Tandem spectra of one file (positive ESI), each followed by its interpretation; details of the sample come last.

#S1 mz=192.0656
123.0919 17
133.0646 4
146.0602 100 C9H8NO+
147.0638 5
174.0553 8 C10H8NO2+
Call: C10H10NO3+; most likely C10H9NO3 as [M+H]+. No structure assigned. Retention 2.4 min.
Candidates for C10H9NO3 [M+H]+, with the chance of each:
(2-oxo-2,3-dihydro-1H-indol-3-yl)acetic acid, O=C(O)CC1C(O)=Nc2ccccc21, p=0.22
3-oxo-2,4-dihydro-1H-quinoline-2-carboxylic acid, O=C(O)C1Nc2ccccc2CC1=O, p=0.06
2-oxo-1,2,3,4-tetrahydroquinoline-4-carboxylic acid, O=C(O)C1CC(O)=Nc2ccccc21, p=0.03
5-hydroxyindole-3-acetic acid, O=C(O)Cc1c[nH]c2ccc(O)cc12, p=0.03
something else, p=0.66

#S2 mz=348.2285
125.0156 3
128.1074 5 C7H14NO+
147.0442 39 C9H7O2+
195.8028 4
202.1913 23 C10H24N3O+
204.1022 100 C12H14NO2+
205.1058 8
348.2290 73 C19H30N3O3+ precursor
Call: Tentative composition C19H30N3O3+. Another ion of the same compound would help confirm this. Retention 2.4 min.

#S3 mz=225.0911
58.0655 3
79.0545 3 C6H7+
93.0703 4 C7H9+
103.0542 6 C8H7+
104.0620 11 C8H8+•
131.0494 29 C9H7O+
165.0547 4
178.0784 3 C14H10+•
179.0856 17 C14H11+
182.0734 11 C13H10O+•
197.0608 5 C13H9O2+
197.0956 12 C14H13O+
197.1273 3
207.0810 6 C15H11O+
225.0915 100 C15H13O2+ precursor
Call: Composition C15H13O2+; not identified further. Retention 2.5 min.

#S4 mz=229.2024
70.0657 5 C4H8N+
110.9064 6
112.1124 6 C7H14N+
113.0711 12 C5H9N2O+
155.1180 68 C8H15N2O+
212.1771 11
229.2024 100 C11H25N4O+ precursor
Call: C11H25N4O+; most likely C11H24N4O as [M+H]+. No structure assigned. Retention 2.5 min.
Candidates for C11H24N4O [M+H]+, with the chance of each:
NCCCNCCCCN1CCCNC1=O (in silico), p=0.15
N-(3-aminopropyl)-N'-(3-isocyanatopropyl)butane-1,4-diamine, NCCCNCCCCNCCCN=C=O, p=0.03
something else, p=0.82

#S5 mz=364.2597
100.0758 3
107.0492 13 C7H7O+
142.1229 8 C8H16NO+
149.0600 6 C9H9O2+
206.1179 100 C12H16NO2+
207.1212 6
364.2600 64 C20H34N3O3+ precursor
Call: C20H34N3O3+; most likely C20H33N3O3 as [M+H]+. No structure assigned. Retention 2.5 min.
Candidates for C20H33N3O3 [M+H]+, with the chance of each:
CCCC(=O)NCCCCNCCCNC(=O)CCc1ccc(O)cc1 (in silico), p=0.17
something else, p=0.83

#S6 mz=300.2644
100.0758 3 C5H10NO+
128.1071 74 C7H14NO+
129.1107 3
142.1229 80 C8H16NO+
156.1388 6 C9H18NO+
283.2380 3
300.2646 100 C16H34N3O2+ precursor
Call: Composition C16H34N3O2+; not identified further. Retention 2.6 min.

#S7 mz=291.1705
91.9111 3
98.0604 6 C5H8NO+
107.0497 5 C7H7O+
116.9086 2
117.0135 2
125.1071 19 C7H13N2+
126.0915 100 C7H12NO+
143.1183 22 C7H15N2O+
223.0278 3
291.1694 12 C16H23N2O3+ precursor
Call: C16H23N2O3+; most likely C16H22N2O3 as [M+H]+. No structure assigned. Retention 2.7 min.
Candidates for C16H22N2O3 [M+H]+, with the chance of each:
O=C(CCc1ccc(O)cc1)NCCCN1CCCC1=O (in silico), p=0.21
something else, p=0.79

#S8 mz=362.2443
84.0814 3
137.8632 3
142.1226 3
147.0444 47 C9H7O2+
183.9691 3
204.1023 100 C12H14NO2+
216.2075 18 C11H26N3O+
362.2444 74 C20H32N3O3+ precursor
Call: Best formula C20H31N3O3 as [M+H]+; not identified further. Retention 2.7 min.

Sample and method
Organism or sample type: Rattus norvegicus
MS platform: Q Exactive
Preparation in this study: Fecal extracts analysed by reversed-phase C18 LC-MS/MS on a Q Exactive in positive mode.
Material: feces
Setting: chronic disruption of rhythms
Treatment: prebiotic diet
Study: ONR Primary - Rat - fecal
Repository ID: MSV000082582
